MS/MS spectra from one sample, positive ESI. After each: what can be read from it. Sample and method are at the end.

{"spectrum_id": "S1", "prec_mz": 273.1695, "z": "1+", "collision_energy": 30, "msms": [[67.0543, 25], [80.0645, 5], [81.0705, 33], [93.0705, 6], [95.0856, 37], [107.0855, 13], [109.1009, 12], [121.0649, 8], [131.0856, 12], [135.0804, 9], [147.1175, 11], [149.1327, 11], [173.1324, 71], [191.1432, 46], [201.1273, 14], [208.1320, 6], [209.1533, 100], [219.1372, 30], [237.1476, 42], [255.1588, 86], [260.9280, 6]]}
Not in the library, but it fragments like Hydroxysebacic acid (O=C(O)CCCCCCC(O)CC(=O)O) offset by +54.0470 = +C4H6. That gives C14H24O5 ([M+H]+). The link is tentative. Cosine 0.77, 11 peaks. Observed at 11.3 min.
Peak assignments: 255.1588 = C14H23O4+ loss of H2O; 219.1372 = C14H19O2+ loss of 3 H2O; 209.1533 = C13H21O2+ loss of CH2O2 + H2O; 201.1273 = C14H17O+ loss of H8O4; 191.1432 = C13H19O+ loss of CH6O4; 173.1324 = C13H17+; 149.1327 = C11H17+; 147.1175 = C11H15+; 109.1009 = C8H13+; 95.0856 = C7H11+; 93.0705 = C7H9+; 67.0543 = C5H7+

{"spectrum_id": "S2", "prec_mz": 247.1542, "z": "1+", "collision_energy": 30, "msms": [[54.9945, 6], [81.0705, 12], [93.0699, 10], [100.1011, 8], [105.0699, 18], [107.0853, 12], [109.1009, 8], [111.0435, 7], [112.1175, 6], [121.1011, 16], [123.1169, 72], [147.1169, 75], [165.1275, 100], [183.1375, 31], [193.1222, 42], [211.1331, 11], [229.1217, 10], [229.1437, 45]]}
C12H23O5+; most likely C12H22O5 as [M+H]+. No structure assigned. Estimated probability 0.94. Observed at 11.3 min.
Chance of each structure for C12H22O5 [M+H]+: 3-hydroxydodecanedioic acid, O=C(O)CCCCCCCCC(O)CC(=O)O (0.30); 6-hydroxydodecanedioic acid, O=C(O)CCCCCC(O)CCCCC(=O)O (0.08); 5-hydroxydodecanedioic acid, O=C(O)CCCCCCC(O)CCCC(=O)O (0.05); something else (0.57)
Peak assignments: 229.1437 = C12H21O4+ loss of H2O; 211.1331 = C12H19O3+ loss of 2 H2O; 193.1222 = C12H17O2+ loss of 3 H2O; 183.1375 = C11H19O2+ loss of CH2O2 + H2O; 165.1275 = C11H17O+ loss of CH6O4; 147.1169 = C11H15+; 123.1169 = C9H15+; 121.1011 = C9H13+; 111.0435 = C6H7O2+; 109.1009 = C8H13+; 107.0853 = C8H11+; 105.0699 = C8H9+; 93.0699 = C7H9+; 81.0705 = C6H9+

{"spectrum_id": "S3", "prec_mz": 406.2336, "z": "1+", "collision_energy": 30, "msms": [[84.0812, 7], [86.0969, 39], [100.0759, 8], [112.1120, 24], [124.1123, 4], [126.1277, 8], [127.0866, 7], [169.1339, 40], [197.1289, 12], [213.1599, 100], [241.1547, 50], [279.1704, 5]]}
C21H32N3O5+; most likely C21H31N3O5 as [M+H]+. No structure assigned. Estimated probability 0.95. Observed at 11.3 min.
Peak assignments: 279.1704 = C15H23N2O3+; 241.1547 = C12H21N2O3+; 213.1599 = C11H21N2O2+; 197.1289 = C10H17N2O2+; 169.1339 = C9H17N2O+; 127.0866 = C6H11N2O+; 126.1277 = C8H16N+; 124.1123 = C8H14N+; 112.1120 = C7H14N+; 100.0759 = C5H10NO+; 86.0969 = C5H12N+; 84.0812 = C5H10N+

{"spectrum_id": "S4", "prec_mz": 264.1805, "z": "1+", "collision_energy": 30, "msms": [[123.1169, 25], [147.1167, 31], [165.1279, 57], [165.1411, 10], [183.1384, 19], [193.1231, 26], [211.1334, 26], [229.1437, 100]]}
C12H26NO5+; most likely C12H22O5 as [M+NH4]+. No structure assigned. Estimated probability 0.99. Observed at 11.3 min.
Chance of each structure for C12H22O5 [M+NH4]+: 3-hydroxydodecanedioic acid, O=C(O)CCCCCCCCC(O)CC(=O)O (0.12); something else (0.88)
Peak assignments: 229.1437 = C12H21O4+ loss of H2O + NH3; 211.1334 = C12H19O3+ loss of 2 H2O + NH3; 193.1231 = C12H17O2+ loss of H9NO3; 183.1384 = C11H19O2+ loss of CH7NO3; 165.1279 = C11H17O+ loss of CH9NO4; 147.1167 = C11H15+; 123.1169 = C9H15+

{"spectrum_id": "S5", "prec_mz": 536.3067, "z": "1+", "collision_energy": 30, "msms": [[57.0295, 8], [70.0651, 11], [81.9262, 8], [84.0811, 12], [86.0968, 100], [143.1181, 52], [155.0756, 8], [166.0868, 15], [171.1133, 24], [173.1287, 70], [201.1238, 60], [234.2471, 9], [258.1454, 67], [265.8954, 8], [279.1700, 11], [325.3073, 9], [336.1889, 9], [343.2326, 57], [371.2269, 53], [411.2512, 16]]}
C26H42N5O7+; most likely C26H41N5O7 as [M+H]+. No structure assigned. Estimated probability 0.98. Observed at 11.3 min.
Peak assignments: 411.2512 = C24H33N3O3+•; 336.1889 = C12H26N5O6+; 279.1700 = C15H23N2O3+; 258.1454 = C11H20N3O4+; 201.1238 = C9H17N2O3+; 173.1287 = C8H17N2O2+; 171.1133 = C8H15N2O2+; 166.0868 = C9H12NO2+; 143.1181 = C7H15N2O+; 86.0968 = C5H12N+; 84.0811 = C5H10N+; 70.0651 = C4H8N+

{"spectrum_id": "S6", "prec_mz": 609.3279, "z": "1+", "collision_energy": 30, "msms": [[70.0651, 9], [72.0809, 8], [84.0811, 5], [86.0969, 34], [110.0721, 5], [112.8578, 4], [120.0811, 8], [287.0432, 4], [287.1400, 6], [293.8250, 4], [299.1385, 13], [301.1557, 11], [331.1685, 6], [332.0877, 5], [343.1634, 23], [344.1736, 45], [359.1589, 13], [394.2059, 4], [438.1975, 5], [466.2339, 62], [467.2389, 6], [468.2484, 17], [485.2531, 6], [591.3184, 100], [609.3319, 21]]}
C33H45N4O7+; most likely C33H44N4O7 as [M+H]+. No structure assigned. Class: Tetrapyrroles and derivatives. Estimated probability 0.94. Observed at 11.3 min.
Peak assignments: 609.3319 = C33H45N4O7+ precursor; 591.3184 = C33H43N4O6+ loss of H2O; 485.2531 = C28H37O7+; 468.2484 = C26H34N3O5+; 466.2339 = C26H32N3O5+; 344.1736 = C19H24N2O4+•; 343.1634 = C16H25NO7+•; 332.0877 = C15H14N3O6+; 301.1557 = C17H21N2O3+; 299.1385 = C17H19N2O3+; 287.1400 = C16H19N2O3+; 120.0811 = C8H10N+; 110.0721 = C5H8N3+; 86.0969 = C5H12N+; 84.0811 = C5H10N+; 72.0809 = C4H10N+; 70.0651 = C4H8N+

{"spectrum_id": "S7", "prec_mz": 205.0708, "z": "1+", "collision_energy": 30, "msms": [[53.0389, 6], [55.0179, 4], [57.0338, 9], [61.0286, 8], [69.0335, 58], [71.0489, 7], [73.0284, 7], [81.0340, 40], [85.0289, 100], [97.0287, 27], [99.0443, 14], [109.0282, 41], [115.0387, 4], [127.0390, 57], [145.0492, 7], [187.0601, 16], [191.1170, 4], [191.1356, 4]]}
The ion is C8H13O6+. Estimated probability 1.00. Observed at 11.4 min.
Peak assignments: 187.0601 = C8H11O5+ loss of H2O; 145.0492 = C6H9O4+ loss of C2H4O2; 127.0390 = C6H7O3+ loss of C2H6O3; 115.0387 = C5H7O3+ loss of C3H6O3; 109.0282 = C6H5O2+ loss of C2H8O4; 99.0443 = C5H7O2+; 97.0287 = C5H5O2+; 85.0289 = C4H5O2+; 81.0340 = C5H5O+; 73.0284 = C3H5O2+; 71.0489 = C4H7O+; 69.0335 = C4H5O+; 61.0286 = C2H5O2+; 57.0338 = C3H5O+; 55.0179 = C3H3O+; 53.0389 = C4H5+

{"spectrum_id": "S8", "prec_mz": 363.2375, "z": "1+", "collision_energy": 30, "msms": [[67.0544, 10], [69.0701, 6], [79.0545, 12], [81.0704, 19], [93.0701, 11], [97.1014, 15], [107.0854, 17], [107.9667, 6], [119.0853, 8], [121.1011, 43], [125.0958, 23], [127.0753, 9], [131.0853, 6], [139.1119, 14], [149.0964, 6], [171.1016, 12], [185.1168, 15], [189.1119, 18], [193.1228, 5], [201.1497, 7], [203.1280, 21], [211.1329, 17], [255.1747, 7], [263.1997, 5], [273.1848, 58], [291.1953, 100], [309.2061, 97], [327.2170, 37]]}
C18H35O7+; most likely C18H34O7 as [M+H]+. No structure assigned. Estimated probability 0.89. Observed at 11.4 min.
Peak assignments: 327.2170 = C18H31O5+ loss of 2 H2O; 309.2061 = C18H29O4+ loss of 3 H2O; 291.1953 = C18H27O3+ loss of H8O4; 273.1848 = C18H25O2+ loss of H10O5; 203.1280 = C10H19O4+; 193.1228 = C12H17O2+; 189.1119 = C9H17O4+; 185.1168 = C10H17O3+; 171.1016 = C9H15O3+; 149.0964 = C10H13O+; 139.1119 = C9H15O+; 131.0853 = C10H11+; 127.0753 = C7H11O2+; 125.0958 = C8H13O+; 121.1011 = C9H13+; 119.0853 = C9H11+; 107.0854 = C8H11+; 97.1014 = C7H13+; 93.0701 = C7H9+; 81.0704 = C6H9+; 79.0545 = C6H7+; 69.0701 = C5H9+; 67.0544 = C5H7+

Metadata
Acquired on: Thermo Q Exactive Orbitrap
Study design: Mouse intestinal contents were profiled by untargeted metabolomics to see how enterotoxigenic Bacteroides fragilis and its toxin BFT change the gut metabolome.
Sample metadata: run type: pooled QC; chromatography: Reversed phase; Thermo Hypersil GOLD aQ (100 x 2.1mm,1.9um); material: Feces
Data set: An anaerobic pathogen operates oxidative metabolism to colonize the inflamed intestine
Repository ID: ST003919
